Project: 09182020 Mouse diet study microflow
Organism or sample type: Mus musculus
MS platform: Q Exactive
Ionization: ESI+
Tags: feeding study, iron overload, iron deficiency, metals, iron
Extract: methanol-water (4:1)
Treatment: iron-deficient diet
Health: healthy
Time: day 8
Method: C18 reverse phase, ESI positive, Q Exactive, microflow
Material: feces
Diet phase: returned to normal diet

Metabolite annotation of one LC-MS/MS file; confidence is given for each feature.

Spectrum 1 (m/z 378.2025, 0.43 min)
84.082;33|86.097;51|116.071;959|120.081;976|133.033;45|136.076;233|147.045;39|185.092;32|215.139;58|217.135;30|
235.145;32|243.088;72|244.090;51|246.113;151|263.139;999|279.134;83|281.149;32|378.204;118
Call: Ion formula probably C19H28N3O5+.

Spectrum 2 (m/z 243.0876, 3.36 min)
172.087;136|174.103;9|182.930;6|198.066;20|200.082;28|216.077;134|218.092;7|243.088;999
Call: C12H10N4O2, seen as [M+H]+; assigned to lumichrome, Cc1cc2nc3[nH]c(=O)[nH]c(=O)c3nc2cc1C.
Ranked candidates for C12H10N4O2 [M+H]+: lumichrome, Cc1cc2nc3[nH]c(=O)[nH]c(=O)c3nc2cc1C (95%) | none of these (5%)

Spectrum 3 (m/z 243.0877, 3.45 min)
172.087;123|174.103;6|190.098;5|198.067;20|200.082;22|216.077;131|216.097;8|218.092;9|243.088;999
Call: [M+H]+, C12H10N4O2, Cc1cc2nc3[nH]c(=O)[nH]c(=O)c3nc2cc1C, lumichrome [level 2]

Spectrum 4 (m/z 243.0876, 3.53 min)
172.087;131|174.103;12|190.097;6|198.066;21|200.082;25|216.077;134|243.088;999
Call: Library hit: lumichrome; C12H10N4O2; [M+H]+; Cc1cc2nc3[nH]c(=O)[nH]c(=O)c3nc2cc1C.

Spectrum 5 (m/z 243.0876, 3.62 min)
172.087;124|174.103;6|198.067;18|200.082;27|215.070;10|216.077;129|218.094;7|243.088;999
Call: C12H10N4O2, seen as [M+H]+; assigned to lumichrome, Cc1cc2nc3[nH]c(=O)[nH]c(=O)c3nc2cc1C.
Ranked candidates for C12H10N4O2 [M+H]+: lumichrome, Cc1cc2nc3[nH]c(=O)[nH]c(=O)c3nc2cc1C (95%) | none of these (5%)

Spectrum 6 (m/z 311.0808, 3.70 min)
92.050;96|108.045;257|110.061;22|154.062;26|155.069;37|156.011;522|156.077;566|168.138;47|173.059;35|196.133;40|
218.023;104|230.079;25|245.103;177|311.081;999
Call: Putatively Sulfadimethoxine (C12H14N4O4S, [M+H]+): COc1cc(NS(=O)(=O)c2ccc(N)cc2)nc(OC)n1

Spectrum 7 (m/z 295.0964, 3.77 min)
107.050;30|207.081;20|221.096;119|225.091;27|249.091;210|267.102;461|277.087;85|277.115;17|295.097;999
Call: The ion is C18H15O4+.

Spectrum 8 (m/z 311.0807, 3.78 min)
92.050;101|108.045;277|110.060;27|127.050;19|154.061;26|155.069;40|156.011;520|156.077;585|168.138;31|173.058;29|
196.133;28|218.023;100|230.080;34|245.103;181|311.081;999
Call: Neutral formula C12H14N4O4S ([M+H]+); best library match Sulfadimethoxine, SMILES COc1cc(NS(=O)(=O)c2ccc(N)cc2)nc(OC)n1.

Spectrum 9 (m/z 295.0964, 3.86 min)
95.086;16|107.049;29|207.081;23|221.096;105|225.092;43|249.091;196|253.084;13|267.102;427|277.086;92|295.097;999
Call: The ion is C18H15O4+.

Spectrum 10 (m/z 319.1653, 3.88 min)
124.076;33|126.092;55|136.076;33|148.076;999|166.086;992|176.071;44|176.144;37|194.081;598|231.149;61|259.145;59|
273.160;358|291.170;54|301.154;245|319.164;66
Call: Ion C17H23N2O4+, likely [M+H]+ of C17H22N2O4; structure open.

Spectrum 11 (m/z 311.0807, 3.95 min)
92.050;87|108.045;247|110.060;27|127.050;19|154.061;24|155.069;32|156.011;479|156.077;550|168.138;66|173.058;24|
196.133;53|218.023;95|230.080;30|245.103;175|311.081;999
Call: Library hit: Sulfadimethoxine; C12H14N4O4S; [M+H]+; COc1cc(NS(=O)(=O)c2ccc(N)cc2)nc(OC)n1. Isomers are not excluded.

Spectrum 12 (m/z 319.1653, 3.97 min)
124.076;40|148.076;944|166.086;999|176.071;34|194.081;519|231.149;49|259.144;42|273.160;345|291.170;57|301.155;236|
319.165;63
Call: Ion C17H23N2O4+, likely [M+H]+ of C17H22N2O4; structure open.

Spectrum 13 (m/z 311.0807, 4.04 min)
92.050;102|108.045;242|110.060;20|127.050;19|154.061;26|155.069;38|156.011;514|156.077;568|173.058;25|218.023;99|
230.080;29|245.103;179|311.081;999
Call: [M+H]+ of Sulfadimethoxine (C12H14N4O4S); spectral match. O(C)c1cc(NS(=O)(=O)c2ccc(N)cc2)nc(OC)n1

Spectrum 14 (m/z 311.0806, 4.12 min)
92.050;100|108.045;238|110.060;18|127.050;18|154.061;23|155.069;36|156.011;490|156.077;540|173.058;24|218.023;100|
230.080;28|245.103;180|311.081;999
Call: [M+H]+ of Sulfadimethoxine (C12H14N4O4S); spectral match. COc1cc(NS(=O)(=O)c2ccc(N)cc2)nc(OC)n1

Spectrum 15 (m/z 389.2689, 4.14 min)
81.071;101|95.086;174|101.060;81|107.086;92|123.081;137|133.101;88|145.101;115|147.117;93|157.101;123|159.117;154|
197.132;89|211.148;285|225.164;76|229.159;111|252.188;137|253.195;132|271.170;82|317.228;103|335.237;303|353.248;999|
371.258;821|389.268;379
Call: The ion is C24H37O4+.

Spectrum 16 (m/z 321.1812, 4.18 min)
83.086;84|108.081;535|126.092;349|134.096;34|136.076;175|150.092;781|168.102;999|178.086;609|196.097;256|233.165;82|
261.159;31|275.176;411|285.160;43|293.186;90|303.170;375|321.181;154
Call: Ion C17H25N2O4+, likely [M+H]+ of C17H24N2O4; structure open.

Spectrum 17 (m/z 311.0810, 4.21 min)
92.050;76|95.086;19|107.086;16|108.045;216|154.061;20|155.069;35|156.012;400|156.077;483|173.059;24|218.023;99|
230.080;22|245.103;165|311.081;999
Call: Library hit: Sulfadimethoxine; C12H14N4O4S; [M+H]+; O(C)c1cc(NS(=O)(=O)c2ccc(N)cc2)nc(OC)n1.

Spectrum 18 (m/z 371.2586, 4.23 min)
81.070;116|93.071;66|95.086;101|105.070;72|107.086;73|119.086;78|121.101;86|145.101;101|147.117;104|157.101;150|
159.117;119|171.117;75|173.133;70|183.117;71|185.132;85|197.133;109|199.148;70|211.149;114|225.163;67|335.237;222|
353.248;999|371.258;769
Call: The ion is C24H35O3+.

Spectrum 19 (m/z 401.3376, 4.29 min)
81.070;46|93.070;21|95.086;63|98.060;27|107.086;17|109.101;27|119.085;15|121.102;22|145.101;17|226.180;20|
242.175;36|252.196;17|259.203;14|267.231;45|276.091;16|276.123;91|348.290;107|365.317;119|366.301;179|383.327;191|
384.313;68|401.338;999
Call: Ion C22H45N2O4+, likely [M+H]+ of C22H44N2O4; structure open.

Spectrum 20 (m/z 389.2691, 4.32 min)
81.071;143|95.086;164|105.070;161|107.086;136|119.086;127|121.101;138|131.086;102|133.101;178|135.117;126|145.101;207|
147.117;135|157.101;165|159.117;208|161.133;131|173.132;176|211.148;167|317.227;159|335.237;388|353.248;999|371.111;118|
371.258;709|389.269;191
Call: The ion is C24H37O4+.

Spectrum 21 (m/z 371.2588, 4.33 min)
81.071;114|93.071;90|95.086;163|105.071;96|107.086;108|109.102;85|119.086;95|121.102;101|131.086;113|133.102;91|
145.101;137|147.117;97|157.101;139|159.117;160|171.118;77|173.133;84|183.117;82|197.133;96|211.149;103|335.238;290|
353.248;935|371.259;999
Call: The ion is C24H35O3+.

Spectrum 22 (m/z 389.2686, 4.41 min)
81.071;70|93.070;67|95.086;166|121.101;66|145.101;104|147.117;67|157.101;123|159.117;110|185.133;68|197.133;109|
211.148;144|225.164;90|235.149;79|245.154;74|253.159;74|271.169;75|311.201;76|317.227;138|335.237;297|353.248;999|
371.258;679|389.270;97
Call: The ion is C24H37O4+. Likely class: Steroids and steroid derivatives.

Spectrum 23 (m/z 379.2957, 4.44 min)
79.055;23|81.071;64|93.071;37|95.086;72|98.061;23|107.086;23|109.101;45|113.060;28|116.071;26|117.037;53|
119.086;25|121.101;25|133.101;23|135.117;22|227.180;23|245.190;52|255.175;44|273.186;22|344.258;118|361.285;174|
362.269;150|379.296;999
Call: The ion is C22H39N2O3+.

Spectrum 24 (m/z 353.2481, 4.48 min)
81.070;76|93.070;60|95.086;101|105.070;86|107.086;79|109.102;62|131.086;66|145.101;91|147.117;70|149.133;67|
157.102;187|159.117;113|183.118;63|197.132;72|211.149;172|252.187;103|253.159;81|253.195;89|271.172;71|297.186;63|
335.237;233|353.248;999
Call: The ion is C24H33O2+. Possibly formed in the source.

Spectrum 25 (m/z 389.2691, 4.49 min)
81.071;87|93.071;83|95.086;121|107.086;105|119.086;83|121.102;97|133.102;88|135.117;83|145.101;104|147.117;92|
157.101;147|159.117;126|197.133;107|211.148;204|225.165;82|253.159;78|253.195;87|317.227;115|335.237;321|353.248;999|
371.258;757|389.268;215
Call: The ion is C24H37O4+.
